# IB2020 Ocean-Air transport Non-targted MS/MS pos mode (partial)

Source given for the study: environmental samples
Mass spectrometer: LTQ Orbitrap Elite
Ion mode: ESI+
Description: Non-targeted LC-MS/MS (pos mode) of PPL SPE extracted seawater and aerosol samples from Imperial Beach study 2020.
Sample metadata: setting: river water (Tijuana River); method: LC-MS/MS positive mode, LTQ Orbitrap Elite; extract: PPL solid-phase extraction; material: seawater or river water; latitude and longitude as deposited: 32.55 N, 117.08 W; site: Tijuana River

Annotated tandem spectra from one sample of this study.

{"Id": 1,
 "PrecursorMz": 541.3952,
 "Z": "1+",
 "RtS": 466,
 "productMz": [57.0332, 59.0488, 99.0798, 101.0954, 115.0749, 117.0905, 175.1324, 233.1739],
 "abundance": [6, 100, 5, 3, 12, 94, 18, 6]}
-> Main product ions: 175.1324 C9H19O3+, 117.0905 C6H13O2+, 59.0488 C3H7O+. Neutral formula C27H56O10 ([M+H]+); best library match PPG (9), SMILES C(O)C(C)OCC(C)OCC(C)OCC(C)OCC(C)OCC(C)OCC(C)OCC(C)OCC(C)O.

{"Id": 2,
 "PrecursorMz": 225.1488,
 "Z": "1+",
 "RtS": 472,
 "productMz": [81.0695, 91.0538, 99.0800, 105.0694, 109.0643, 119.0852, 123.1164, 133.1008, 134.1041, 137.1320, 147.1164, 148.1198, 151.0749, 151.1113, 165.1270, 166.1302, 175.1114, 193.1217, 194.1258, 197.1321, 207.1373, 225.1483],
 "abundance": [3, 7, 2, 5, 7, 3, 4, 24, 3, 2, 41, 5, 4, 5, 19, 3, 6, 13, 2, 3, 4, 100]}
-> C13H21O3+; most likely C13H20O3 as [M+H]+. No structure assigned.
Ranked candidates for C13H20O3 [M+H]+: Methyl jasmonate, CCC=CCC1C(=O)CCC1CC(=O)OC 0.21; none of these 0.79

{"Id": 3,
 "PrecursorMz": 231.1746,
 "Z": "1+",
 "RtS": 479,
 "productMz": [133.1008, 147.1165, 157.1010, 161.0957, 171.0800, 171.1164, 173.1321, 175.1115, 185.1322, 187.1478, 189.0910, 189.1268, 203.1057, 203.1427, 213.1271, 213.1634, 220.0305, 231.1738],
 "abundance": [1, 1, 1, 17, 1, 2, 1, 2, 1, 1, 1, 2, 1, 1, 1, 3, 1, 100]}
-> Fragments: 213.1634 C16H21+, 189.1268 C13H17O+, 171.1164 C13H15+, 161.0957 C11H13O+. Composition C16H23O+; not identified further.

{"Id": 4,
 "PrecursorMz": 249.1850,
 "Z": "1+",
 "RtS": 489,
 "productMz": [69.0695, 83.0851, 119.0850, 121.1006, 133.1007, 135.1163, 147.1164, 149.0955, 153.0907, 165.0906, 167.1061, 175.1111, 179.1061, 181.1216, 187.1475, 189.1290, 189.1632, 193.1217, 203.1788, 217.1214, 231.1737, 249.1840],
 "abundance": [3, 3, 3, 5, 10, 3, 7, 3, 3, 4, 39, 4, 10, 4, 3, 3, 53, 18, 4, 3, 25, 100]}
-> C16H25O2+; most likely C16H24O2 as [M+H]+. No structure assigned.

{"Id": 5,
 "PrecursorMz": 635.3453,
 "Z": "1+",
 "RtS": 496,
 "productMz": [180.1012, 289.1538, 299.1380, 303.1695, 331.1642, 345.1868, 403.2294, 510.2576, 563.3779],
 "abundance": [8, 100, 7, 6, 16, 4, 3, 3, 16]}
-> C35H47N4O7+; most likely C35H46N4O7 as [M+H]+. No structure assigned. Class: Tetrapyrroles and derivatives.

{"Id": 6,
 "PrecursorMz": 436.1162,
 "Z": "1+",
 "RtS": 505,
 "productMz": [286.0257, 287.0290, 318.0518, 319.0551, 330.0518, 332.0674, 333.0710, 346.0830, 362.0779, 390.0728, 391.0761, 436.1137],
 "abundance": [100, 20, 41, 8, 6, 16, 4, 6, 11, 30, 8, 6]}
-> Peaks explained: 390.0728 C19H17ClNO6+, 318.0518 C16H13ClNO4+, 286.0257 C15H9ClNO3+. C21H23ClNO7+; most likely C21H22ClNO7 as [M+H]+. No structure assigned.
Ranked candidates for C21H22ClNO7 [M+H]+: CCOC(=O)c1c(COCC(=O)OC)nc(C)c(C(=O)OC)c1-c1ccccc1Cl (in silico) 0.19; CCOC(=O)c1c(C)nc(COCC(=O)O)c(C(=O)OCC)c1-c1ccccc1Cl (in silico) 0.03; none of these 0.78

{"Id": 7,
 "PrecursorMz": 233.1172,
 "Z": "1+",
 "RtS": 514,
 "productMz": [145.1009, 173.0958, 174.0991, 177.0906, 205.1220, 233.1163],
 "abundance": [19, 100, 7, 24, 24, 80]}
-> Fragments: 205.1220 C13H17O2+, 173.0958 C12H13O+. Composition C14H17O3+; not identified further.

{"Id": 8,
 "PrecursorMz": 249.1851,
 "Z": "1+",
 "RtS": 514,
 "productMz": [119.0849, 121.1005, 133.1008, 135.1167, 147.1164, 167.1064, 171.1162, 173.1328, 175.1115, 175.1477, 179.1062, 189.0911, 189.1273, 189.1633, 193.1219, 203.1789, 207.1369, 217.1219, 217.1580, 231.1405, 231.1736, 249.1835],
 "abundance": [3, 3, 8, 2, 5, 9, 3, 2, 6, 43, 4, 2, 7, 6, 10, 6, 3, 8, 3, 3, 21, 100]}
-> Composition C16H25O2+; not identified further.

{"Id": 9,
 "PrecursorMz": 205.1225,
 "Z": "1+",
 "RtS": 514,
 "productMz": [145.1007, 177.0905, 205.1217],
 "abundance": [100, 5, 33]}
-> Composition C13H17O2+; not identified further.

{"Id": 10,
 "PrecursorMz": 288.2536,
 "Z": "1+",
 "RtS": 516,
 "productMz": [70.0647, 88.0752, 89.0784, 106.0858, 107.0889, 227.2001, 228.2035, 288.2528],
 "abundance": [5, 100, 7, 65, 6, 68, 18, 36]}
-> Neutral formula C16H33NO3 ([M+H]+); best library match Lauryl diethanolamide, SMILES CCCCCCCCCCCC(=O)N(CCO)CCO. Branching and double-bond position are not determined by this spectrum.

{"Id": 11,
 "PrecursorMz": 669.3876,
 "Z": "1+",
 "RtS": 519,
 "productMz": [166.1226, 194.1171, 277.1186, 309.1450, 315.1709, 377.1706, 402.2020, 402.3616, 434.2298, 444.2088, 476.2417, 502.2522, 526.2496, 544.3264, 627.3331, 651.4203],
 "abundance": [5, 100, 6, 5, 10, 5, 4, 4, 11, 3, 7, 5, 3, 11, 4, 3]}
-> Not annotated.

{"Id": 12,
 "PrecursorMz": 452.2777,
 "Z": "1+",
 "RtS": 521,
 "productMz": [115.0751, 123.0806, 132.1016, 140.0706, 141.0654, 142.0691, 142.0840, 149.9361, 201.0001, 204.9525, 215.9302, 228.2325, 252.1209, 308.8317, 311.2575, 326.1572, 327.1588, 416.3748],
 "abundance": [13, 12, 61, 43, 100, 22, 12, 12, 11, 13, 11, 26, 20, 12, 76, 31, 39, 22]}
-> Fragments are those of a lysophosphatidylethanolamine. Mass fits LPE 16:1, C21H42NO7P, as [M+H]+.

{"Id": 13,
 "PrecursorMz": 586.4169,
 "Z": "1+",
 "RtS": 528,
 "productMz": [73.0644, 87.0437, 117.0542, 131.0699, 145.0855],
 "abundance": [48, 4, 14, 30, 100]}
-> C28H60NO11+; most likely C28H56O11 as [M+NH4]+. No structure assigned.
Ranked candidates for C28H56O11 [M+NH4]+: CCCCCCCOCCOCCOCCOCCOCCOCCOCCOCCOCCC(=O)OCC 0.30; none of these 0.70

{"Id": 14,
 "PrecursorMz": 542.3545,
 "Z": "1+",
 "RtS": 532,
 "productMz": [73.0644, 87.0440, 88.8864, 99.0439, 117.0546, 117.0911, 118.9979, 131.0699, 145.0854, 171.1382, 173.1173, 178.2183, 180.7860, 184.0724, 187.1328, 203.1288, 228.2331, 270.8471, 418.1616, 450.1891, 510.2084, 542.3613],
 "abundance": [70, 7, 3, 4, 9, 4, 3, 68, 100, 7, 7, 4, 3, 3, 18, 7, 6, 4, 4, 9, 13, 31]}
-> C25H52NO11+; most likely C25H48O11 as [M+NH4]+. No structure assigned.

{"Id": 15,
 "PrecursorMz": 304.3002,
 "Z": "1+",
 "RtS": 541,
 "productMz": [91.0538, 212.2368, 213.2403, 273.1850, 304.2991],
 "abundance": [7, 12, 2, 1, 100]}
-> Peaks explained: 212.2368 C14H30N+, 91.0538 C7H7+. [M]+ of C21H38N: Benzododecinium, CCCCCCCCCCCC[N+](C)(C)Cc1ccccc1, or an isomer much like it.
Ranked candidates for C21H38N [M]+: Benzododecinium, CCCCCCCCCCCC[N+](C)(C)Cc1ccccc1 0.97; none of these 0.03

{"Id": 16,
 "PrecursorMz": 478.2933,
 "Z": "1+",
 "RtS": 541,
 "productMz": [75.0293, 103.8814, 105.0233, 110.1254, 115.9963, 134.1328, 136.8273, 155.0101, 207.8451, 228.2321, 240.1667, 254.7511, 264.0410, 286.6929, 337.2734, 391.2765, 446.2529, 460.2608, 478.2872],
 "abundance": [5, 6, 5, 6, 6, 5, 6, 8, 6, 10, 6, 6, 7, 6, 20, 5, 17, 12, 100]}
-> Level 3: LPE 18:2 | C23H44NO7P | [M+H]+.

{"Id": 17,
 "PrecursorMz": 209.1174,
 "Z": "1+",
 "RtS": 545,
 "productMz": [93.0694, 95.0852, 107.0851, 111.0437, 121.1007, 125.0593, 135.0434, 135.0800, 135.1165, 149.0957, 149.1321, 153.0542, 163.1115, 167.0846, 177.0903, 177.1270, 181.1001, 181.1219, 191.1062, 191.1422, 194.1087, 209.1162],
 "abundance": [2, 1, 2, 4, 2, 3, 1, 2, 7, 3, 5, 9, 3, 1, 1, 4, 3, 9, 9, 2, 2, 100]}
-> Fragments: 191.1062 C12H15O2+, 181.1219 C11H17O2+, 153.0542 C8H9O3+. Composition C12H17O3+; not identified further.

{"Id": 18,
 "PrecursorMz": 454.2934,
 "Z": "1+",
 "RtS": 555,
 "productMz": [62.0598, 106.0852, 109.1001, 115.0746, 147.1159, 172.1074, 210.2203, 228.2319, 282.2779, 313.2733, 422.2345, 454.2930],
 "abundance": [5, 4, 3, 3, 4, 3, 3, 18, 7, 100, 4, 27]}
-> [M+H]+ of LPE 16:0, C21H44NO7P (rule-based lipid annotation).

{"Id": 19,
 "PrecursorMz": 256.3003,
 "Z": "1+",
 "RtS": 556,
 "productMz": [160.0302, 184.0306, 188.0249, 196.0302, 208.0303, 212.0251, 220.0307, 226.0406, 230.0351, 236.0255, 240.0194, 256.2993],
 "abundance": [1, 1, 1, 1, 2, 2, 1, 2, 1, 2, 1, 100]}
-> Unassigned.

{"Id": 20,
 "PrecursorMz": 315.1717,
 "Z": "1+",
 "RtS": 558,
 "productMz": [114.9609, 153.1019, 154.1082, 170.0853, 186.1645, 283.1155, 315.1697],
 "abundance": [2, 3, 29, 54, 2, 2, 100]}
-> Unassigned.

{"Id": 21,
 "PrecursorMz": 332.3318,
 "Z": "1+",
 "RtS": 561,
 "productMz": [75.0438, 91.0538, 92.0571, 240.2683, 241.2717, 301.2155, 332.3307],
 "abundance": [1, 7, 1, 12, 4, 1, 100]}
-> [M]+ of C23H42N: Benzyl-dimethyl-tetradecylammonium, CCCCCCCCCCCCCC[N+](C)(C)Cc1ccccc1, or an isomer much like it.
Ranked candidates for C23H42N [M]+: Benzyl-dimethyl-tetradecylammonium, CCCCCCCCCCCCCC[N+](C)(C)Cc1ccccc1 0.97; none of these 0.03

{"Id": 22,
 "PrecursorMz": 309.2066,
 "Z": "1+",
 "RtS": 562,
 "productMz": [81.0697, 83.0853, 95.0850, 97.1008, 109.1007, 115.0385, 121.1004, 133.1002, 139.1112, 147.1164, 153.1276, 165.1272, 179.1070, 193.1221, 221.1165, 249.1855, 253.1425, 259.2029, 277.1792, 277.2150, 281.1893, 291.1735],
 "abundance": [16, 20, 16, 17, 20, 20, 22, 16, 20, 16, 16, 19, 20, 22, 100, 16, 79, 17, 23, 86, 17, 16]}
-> Composition C18H29O4+; not identified further.

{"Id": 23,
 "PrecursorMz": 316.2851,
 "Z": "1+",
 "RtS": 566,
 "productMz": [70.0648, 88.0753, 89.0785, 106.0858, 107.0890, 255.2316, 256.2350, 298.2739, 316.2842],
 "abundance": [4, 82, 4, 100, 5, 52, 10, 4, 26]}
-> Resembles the [M+H]+ spectrum of Lauryl diethanolamide (CCCCCCCCCCCC(=O)N(CCO)CCO, m/z 288.2533); the precursor differs by +C2H4. Formula C18H37NO3, [M+H]+. Suggests C2H4 more (chain two carbons longer, or two methyls). The scaffold is a hypothesis.

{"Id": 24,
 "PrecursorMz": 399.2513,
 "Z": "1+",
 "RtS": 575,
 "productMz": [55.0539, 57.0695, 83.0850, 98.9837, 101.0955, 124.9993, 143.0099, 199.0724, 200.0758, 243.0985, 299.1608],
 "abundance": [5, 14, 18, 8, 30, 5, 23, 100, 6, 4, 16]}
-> Level 2: Tri(butoxyethyl)phosphate | C18H39O7P | [M+H]+ | O(CCOCCCC)P(=O)(OCCOCCCC)OCCOCCCC

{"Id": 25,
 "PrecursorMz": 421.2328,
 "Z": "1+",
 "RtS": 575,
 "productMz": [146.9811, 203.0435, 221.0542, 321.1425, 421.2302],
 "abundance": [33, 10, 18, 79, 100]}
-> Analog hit: a known compound | CCCCOCCOP(=O)(OCCOCCCC)OCCOCCC(C)O | [M+Na]+ | delta -15.9949 | -O. Formula C18H39O7P, [M+Na]+. Reads as one oxygen fewer (a deoxy form). The scaffold is a hypothesis.
